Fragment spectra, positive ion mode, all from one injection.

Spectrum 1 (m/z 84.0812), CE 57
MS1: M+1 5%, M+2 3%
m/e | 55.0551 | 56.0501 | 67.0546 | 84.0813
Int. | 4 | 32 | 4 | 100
ion | C4H7+ (loss of CH3N) | C3H6N+ (loss of C2H4) | C5H7+ (loss of NH3) | C5H10N+ (precursor)
Annotation?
Ion formula C5H10N+; adduct and structure open. It comes off at 227 s.
Possible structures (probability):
- Prolinol, OCC1CCCN1 as [M+H-H2O]+, p=0.16
- piperidin-3-ol, OC1CCCNC1 as [M+H-H2O]+, p=0.10
- Tetrahydropyridine, C1=CNCCC1 as [M+H]+, p=0.05
- something else, p=0.69

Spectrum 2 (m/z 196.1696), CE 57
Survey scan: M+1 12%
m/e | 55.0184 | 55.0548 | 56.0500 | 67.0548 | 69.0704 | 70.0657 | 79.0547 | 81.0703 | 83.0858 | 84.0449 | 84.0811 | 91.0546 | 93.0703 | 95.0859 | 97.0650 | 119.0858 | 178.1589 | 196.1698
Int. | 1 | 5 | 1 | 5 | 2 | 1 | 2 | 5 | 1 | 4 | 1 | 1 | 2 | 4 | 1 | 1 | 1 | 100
ion | C3H3O+ | C4H7+ | C3H6N+ | C5H7+ | C5H9+ | C4H8N+ | C6H7+ | C6H9+ | C6H11+ | C4H6NO+ | C5H10N+ | C7H7+ | C7H9+ | C7H11+ | C6H9O+ (loss of C6H13N) | C9H11+ (loss of C3H11NO) | C12H20N+ (loss of H2O) | C12H22NO+ (precursor)
Annotation?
C12H22NO+; most likely C12H21NO as [M+H]+. No structure assigned. It comes off at 218 s.
Possible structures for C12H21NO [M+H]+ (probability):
- 5-[(E)-oct-1-enyl]pyrrolidin-2-one, CCCCCCC=CC1CCC(=O)N1, p=0.16
- something else, p=0.84

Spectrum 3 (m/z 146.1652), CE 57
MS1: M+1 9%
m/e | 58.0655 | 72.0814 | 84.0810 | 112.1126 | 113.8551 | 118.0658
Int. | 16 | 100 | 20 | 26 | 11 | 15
ion | C3H8N+ (loss of C4H12N2) | C4H10N+ (piece *CCCCN) | - | - | - | -
Annotation?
spermidine, NCCCCNCCCN; C7H19N3, [M+H]+. No standard was run. It comes off at 218 s.
Possible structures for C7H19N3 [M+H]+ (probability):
- spermidine, NCCCCNCCCN, p=0.92
- something else, p=0.08

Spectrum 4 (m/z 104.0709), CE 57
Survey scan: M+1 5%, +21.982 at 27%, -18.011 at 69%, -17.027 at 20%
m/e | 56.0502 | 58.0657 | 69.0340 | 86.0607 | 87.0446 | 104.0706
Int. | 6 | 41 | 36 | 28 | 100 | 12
ion | C3H6N+ (loss of CH4O2) | C3H8N+ (loss of CH2O2) | C4H5O+ (loss of H2O + NH3) | C4H8NO+ (loss of H2O) | C4H7O2+ (loss of NH3) | C4H10NO2+ (precursor)
What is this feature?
C4H10NO2+; most likely C4H9NO2 as [M+H]+. No structure assigned. It comes off at 224 s.
Possible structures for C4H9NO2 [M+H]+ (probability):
- gamma-Aminobutyric acid, NCCCC(=O)O, p=0.44
- something else, p=0.56

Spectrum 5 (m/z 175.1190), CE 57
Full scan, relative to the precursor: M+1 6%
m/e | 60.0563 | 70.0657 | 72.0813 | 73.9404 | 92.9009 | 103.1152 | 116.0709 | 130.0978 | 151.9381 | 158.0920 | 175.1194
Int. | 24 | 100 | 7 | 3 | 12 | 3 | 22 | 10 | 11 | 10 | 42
ion | - | C4H8N+ | C4H10N+ | - | - | - | C5H10NO2+ (piece *CCCC(N)C(=O)O) | C5H12N3O+ (loss of CH3NO) | - | C6H12N3O2+ (loss of NH3) | C6H15N4O2+ (precursor)
What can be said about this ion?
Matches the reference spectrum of Arginine. Formula C6H14N4O2, ion [M+H]+, structure N=C(N)NCCCC(N)C(=O)O. It comes off at 221 s.

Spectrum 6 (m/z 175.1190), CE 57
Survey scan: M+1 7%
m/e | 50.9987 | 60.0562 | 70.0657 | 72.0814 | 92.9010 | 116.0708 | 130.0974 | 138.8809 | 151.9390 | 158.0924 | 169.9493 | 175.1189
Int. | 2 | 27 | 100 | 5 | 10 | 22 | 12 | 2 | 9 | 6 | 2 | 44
ion | - | - | C4H8N+ | C4H10N+ | - | C5H10NO2+ (piece *CCCC(N)C(=O)O) | C5H12N3O+ (loss of CH3NO) | - | - | C6H12N3O2+ (loss of NH3) | - | C6H15N4O2+ (precursor)
Identity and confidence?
[M+H]+ of Arginine (C6H14N4O2); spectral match. N=C(N)NCCCC(N)C(=O)O. It comes off at 226 s.

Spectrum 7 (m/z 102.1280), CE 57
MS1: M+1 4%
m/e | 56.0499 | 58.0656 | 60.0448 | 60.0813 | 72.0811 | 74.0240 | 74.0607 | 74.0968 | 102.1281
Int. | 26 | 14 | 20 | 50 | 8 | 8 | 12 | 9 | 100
ion | - | C3H8N+ (loss of C3H8) | - | C3H10N+ (loss of C3H6) | C4H10N+ (loss of C2H6) | - | - | C4H12N+ (loss of C2H4) | C6H16N+ (precursor)
Annotation?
Ion formula C6H16N+; adduct and structure open. It comes off at 218 s.

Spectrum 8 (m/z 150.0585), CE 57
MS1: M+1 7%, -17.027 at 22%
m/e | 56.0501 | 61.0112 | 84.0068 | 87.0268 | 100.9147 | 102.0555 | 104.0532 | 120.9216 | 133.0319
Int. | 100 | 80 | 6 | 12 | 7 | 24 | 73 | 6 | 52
ion | C3H6N+ (loss of C2H6O2S) | C2H5S+ (loss of C3H7NO2) | - | C4H7S+ (loss of CH5NO2) | - | C4H8NO2+ (loss of CH4S) | C4H10NS+ (loss of CH2O2) | - | C5H9O2S+ (loss of NH3)
Which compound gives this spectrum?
Methionine, C5H11NO2S, [M+H]+, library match (level 2). SMILES CSCCC(N)C(=O)O. It comes off at 220 s.

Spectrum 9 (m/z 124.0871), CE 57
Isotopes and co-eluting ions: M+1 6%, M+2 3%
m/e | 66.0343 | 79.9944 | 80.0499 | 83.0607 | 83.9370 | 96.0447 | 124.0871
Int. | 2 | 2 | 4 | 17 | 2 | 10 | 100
ion | C4H4N+ (loss of C2H6N2) | - | C5H6N+ (loss of CH4N2) | C4H7N2+ (loss of C2H3N) | - | - | C6H10N3+ (precursor)
What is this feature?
Ion formula C6H10N3+; adduct and structure open. It comes off at 224 s.

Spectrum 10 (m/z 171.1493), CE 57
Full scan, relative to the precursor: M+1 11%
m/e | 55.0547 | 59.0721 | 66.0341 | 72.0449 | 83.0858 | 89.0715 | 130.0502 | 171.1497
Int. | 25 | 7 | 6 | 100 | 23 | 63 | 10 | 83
ion | C4H7+ | - | C4H4N+ | C3H6NO+ (loss of C6H13N) | C6H11+ (loss of C3H8N2O) | C3H9N2O+ (loss of C6H10) | - | C9H19N2O+ (precursor)
What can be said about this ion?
C9H19N2O+; most likely C9H18N2O as [M+H]+. No structure assigned. It comes off at 227 s.
Possible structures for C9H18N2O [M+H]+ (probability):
- 3-Cyclohexyl-1,1-dimethylurea, CN(C)C(=O)NC1CCCCC1, p=0.28
- something else, p=0.72

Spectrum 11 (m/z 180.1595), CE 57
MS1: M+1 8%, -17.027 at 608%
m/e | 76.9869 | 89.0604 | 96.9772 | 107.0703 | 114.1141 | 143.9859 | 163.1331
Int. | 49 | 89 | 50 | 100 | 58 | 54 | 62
ion | - | C4H9O2+ (loss of C4H13NO) | - | C4H11O3+ (loss of C4H11N) | - | - | C8H19O3+ (loss of NH3)
What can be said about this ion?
Ion formula C8H22NO3+; adduct and structure open. It comes off at 225 s.

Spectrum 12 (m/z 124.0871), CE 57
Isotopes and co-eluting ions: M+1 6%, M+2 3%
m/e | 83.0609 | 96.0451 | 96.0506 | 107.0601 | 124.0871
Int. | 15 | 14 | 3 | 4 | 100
ion | C4H7N2+ (loss of C2H3N) | - | - | C6H7N2+ (loss of NH3) | C6H10N3+ (precursor)
Best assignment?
Ion formula C6H10N3+; adduct and structure open. It comes off at 219 s.

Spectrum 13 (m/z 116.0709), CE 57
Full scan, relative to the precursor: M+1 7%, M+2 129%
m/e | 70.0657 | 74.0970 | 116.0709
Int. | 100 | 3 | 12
ion | C4H8N+ (loss of CH2O2) | - | C5H10NO2+ (precursor)
Annotation?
Ion formula C5H10NO2+; adduct and structure open. Possibly formed in the source. It comes off at 225 s.

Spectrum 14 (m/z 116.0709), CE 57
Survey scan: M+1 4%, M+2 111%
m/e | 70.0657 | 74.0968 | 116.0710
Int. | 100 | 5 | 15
ion | C4H8N+ (loss of CH2O2) | - | C5H10NO2+ (precursor)
Annotation?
Ion formula C5H10NO2+; adduct and structure open. Likely class: Carboxylic acids and derivatives. Possibly formed in the source. It comes off at 220 s.

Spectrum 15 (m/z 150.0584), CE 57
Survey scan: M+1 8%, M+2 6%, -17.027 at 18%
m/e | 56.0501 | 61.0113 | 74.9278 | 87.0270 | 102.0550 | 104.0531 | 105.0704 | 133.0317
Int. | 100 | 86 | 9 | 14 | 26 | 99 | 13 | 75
ion | C3H6N+ (loss of C2H6O2S) | C2H5S+ (loss of C3H7NO2) | - | C4H7S+ (loss of CH5NO2) | C4H8NO2+ (loss of CH4S) | C4H10NS+ (loss of CH2O2) | - | C5H9O2S+ (loss of NH3)
Best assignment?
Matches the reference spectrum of Methionine. Formula C5H11NO2S, ion [M+H]+, structure CSCCC(N)C(=O)O. It comes off at 225 s.

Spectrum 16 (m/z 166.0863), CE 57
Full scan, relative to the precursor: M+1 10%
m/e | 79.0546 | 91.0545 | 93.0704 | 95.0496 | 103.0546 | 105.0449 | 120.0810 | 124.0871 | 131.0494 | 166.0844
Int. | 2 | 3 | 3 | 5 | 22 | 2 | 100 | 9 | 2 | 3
ion | C6H7+ (loss of C3H5NO2) | C7H7+ (loss of C2H5NO2) | C7H9+ (loss of C2H3NO2) | - | C8H7+ (loss of CH5NO2) | - | C8H10N+ (loss of CH2O2) | - | C9H7O+ (loss of H2O + NH3) | -
What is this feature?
Putatively Phenylalanine (C9H11NO2, [M+H]+): NC(Cc1ccccc1)C(=O)O. It comes off at 220 s.

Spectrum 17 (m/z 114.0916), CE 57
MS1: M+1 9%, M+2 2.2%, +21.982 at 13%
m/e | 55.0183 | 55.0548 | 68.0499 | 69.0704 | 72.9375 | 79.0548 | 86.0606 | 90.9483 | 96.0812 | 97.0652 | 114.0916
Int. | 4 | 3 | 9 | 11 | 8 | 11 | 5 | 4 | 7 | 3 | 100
ion | C3H3O+ (loss of C3H9N) | C4H7+ (loss of C2H5NO) | C4H6N+ (loss of C2H6O) | C5H9+ (loss of CH3NO) | - | C6H7+ (loss of H2O + NH3) | C4H8NO+ (loss of C2H4) | - | C6H10N+ (loss of H2O) | C6H9O+ (loss of NH3) | C6H12NO+ (precursor)
Identity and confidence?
Ion formula C6H12NO+; adduct and structure open. It comes off at 222 s.

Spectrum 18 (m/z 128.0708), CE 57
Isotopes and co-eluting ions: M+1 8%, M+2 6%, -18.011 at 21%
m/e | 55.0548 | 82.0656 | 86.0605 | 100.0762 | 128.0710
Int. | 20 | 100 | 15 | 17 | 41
ion | C4H7+ (loss of C2H3NO2) | C5H8N+ (loss of CH2O2) | C4H8NO+ (loss of C2H2O) | C5H10NO+ (loss of CO) | C6H10NO2+ (precursor)
What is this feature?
Ion formula C6H10NO2+; adduct and structure open. It comes off at 222 s.
Possible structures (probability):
- O=C(O)C1=NCCCC1 as [M+H]+, p=0.31
- Isoguvacine, O=C(O)C1=CCNCC1 as [M+H]+, p=0.07
- O=C(O)C1CCC(O)CN1 as [M+H-H2O]+, p=0.04
- 4-Methylene-proline, C=C1CNC(C(=O)O)C1 as [M+H]+, p=0.04
- something else, p=0.54

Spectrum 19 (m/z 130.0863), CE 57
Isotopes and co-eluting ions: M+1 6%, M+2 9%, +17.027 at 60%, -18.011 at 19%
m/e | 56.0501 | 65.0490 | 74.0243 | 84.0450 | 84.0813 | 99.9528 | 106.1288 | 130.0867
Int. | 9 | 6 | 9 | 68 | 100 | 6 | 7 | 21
ion | C3H6N+ (loss of C3H6O2) | - | C2H4NO2+ (loss of C4H8) | C4H6NO+ (loss of C2H6O) | C5H10N+ (loss of CH2O2) | - | - | C6H12NO2+ (precursor)
Annotation?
Ion formula C6H12NO2+; adduct and structure open. It comes off at 218 s.

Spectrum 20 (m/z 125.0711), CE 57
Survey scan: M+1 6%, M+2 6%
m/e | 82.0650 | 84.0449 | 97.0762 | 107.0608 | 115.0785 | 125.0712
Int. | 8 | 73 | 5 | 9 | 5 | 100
ion | C5H8N+ (loss of HNCO) | C4H6NO+ (loss of C2H3N) | C5H9N2+ (loss of CO) | C6H7N2+ (loss of H2O) | - | C6H9N2O+ (precursor)
What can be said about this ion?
Ion formula C6H9N2O+; adduct and structure open. It comes off at 221 s.

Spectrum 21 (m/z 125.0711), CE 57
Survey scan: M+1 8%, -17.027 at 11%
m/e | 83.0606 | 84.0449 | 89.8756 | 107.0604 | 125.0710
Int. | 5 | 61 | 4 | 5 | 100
ion | C4H7N2+ (loss of C2H2O) | C4H6NO+ (loss of C2H3N) | - | C6H7N2+ (loss of H2O) | C6H9N2O+ (precursor)
What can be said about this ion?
Ion formula C6H9N2O+; adduct and structure open. It comes off at 226 s.

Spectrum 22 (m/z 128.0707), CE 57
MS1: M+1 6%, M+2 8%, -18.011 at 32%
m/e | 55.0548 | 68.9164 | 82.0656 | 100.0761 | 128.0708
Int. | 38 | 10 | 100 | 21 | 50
ion | C4H7+ (loss of C2H3NO2) | - | C5H8N+ (loss of CH2O2) | C5H10NO+ (loss of CO) | C6H10NO2+ (precursor)
Best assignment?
Ion formula C6H10NO2+; adduct and structure open. It comes off at 218 s.
Possible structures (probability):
- O=C(O)C1=NCCCC1 as [M+H]+, p=0.31
- Isoguvacine, O=C(O)C1=CCNCC1 as [M+H]+, p=0.07
- O=C(O)C1CCC(O)CN1 as [M+H-H2O]+, p=0.04
- 4-Methylene-proline, C=C1CNC(C(=O)O)C1 as [M+H]+, p=0.04
- something else, p=0.54

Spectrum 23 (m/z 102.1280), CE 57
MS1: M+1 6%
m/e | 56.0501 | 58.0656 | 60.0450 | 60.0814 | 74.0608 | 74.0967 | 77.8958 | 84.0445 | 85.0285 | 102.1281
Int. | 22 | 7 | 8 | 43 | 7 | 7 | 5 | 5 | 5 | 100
ion | - | C3H8N+ (loss of C3H8) | - | C3H10N+ (loss of C3H6) | - | C4H12N+ (loss of C2H4) | - | - | - | C6H16N+ (precursor)
Identity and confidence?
Ion formula C6H16N+; adduct and structure open. It comes off at 227 s.

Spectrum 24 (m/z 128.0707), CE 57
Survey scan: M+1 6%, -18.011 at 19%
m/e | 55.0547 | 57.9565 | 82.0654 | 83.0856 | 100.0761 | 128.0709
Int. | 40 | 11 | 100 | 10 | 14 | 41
ion | C4H7+ (loss of C2H3NO2) | - | C5H8N+ (loss of CH2O2) | - | C5H10NO+ (loss of CO) | C6H10NO2+ (precursor)
Which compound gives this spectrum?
Ion formula C6H10NO2+; adduct and structure open. It comes off at 227 s.
Possible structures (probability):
- O=C(O)C1=NCCCC1 as [M+H]+, p=0.31
- Isoguvacine, O=C(O)C1=CCNCC1 as [M+H]+, p=0.07
- O=C(O)C1CCC(O)CN1 as [M+H-H2O]+, p=0.04
- 4-Methylene-proline, C=C1CNC(C(=O)O)C1 as [M+H]+, p=0.04
- something else, p=0.54

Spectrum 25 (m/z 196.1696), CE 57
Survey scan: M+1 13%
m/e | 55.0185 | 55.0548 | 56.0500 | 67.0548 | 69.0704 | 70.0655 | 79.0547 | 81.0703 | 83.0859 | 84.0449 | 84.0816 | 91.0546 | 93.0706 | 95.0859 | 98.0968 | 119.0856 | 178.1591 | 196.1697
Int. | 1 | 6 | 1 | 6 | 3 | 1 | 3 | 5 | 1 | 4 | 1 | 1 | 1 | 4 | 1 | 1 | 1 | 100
ion | C3H3O+ | C4H7+ | C3H6N+ | C5H7+ | C5H9+ | C4H8N+ | C6H7+ | C6H9+ | C6H11+ | C4H6NO+ | C5H10N+ | C7H7+ | C7H9+ | C7H11+ | C6H12N+ (loss of C6H10O) | C9H11+ (loss of C3H11NO) | C12H20N+ (loss of H2O) | C12H22NO+ (precursor)
Which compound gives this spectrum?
C12H22NO+; most likely C12H21NO as [M+H]+. No structure assigned. It comes off at 227 s.
Possible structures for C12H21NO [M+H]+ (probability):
- 5-[(E)-oct-1-enyl]pyrrolidin-2-one, CCCCCCC=CC1CCC(=O)N1, p=0.16
- something else, p=0.84

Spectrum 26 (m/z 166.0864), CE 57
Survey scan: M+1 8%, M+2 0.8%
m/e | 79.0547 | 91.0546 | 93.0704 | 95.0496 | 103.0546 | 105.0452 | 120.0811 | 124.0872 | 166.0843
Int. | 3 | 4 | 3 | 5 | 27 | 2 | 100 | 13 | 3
ion | C6H7+ (loss of C3H5NO2) | C7H7+ (loss of C2H5NO2) | C7H9+ (loss of C2H3NO2) | C6H7O+ (loss of C3H5NO) | C8H7+ (loss of CH5NO2) | - | C8H10N+ (loss of CH2O2) | - | -
What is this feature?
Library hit: Phenylalanine; C9H11NO2; [M+H]+; c1(CC(N)C(=O)O)ccccc1. It comes off at 224 s.

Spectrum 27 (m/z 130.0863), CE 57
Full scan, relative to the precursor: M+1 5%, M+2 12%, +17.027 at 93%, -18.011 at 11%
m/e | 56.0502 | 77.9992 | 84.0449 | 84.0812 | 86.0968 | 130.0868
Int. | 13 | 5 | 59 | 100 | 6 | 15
ion | C3H6N+ (loss of C3H6O2) | - | C4H6NO+ (loss of C2H6O) | C5H10N+ (loss of CH2O2) | C5H12N+ (loss of CO2) | C6H12NO2+ (precursor)
Identity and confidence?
C6H12NO2+; most likely C6H11NO2 as [M+H]+. No structure assigned. It comes off at 227 s.
Possible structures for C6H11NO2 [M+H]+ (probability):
- Pipecolic acid, O=C(O)C1CCCCN1, p=0.19
- N-Methyl-L-proline, CN1CCCC1C(=O)O, p=0.05
- cycloleucine, NC1(C(=O)O)CCCC1, p=0.03
- something else, p=0.73

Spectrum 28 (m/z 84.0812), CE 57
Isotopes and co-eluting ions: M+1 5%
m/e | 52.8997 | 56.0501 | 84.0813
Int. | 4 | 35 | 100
ion | - | C3H6N+ (loss of C2H4) | C5H10N+ (precursor)
Which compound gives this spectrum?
Ion formula C5H10N+; adduct and structure open. It comes off at 222 s.

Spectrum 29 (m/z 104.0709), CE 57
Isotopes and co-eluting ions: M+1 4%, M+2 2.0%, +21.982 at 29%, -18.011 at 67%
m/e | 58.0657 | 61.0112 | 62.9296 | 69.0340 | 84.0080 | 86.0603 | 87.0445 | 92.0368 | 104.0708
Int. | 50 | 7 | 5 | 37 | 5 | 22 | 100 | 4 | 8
ion | C3H8N+ (loss of CH2O2) | - | - | C4H5O+ (loss of H2O + NH3) | - | C4H8NO+ (loss of H2O) | C4H7O2+ (loss of NH3) | - | C4H10NO2+ (precursor)
What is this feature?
C4H10NO2+; most likely C4H9NO2 as [M+H]+. No structure assigned. It comes off at 219 s.
Possible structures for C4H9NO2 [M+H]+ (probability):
- gamma-Aminobutyric acid, NCCCC(=O)O, p=0.43
- something else, p=0.57

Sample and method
Instrument: Thermo Q Exactive HF hybrid Orbitrap
Material: bacterial growth medium
Treatment: Dexchlorpheniraminemaleate
Medium: Brain Heart Infusion
Run type: medium control
Dose: 20 µM
Sample: sample source: bacterial growth media
Title: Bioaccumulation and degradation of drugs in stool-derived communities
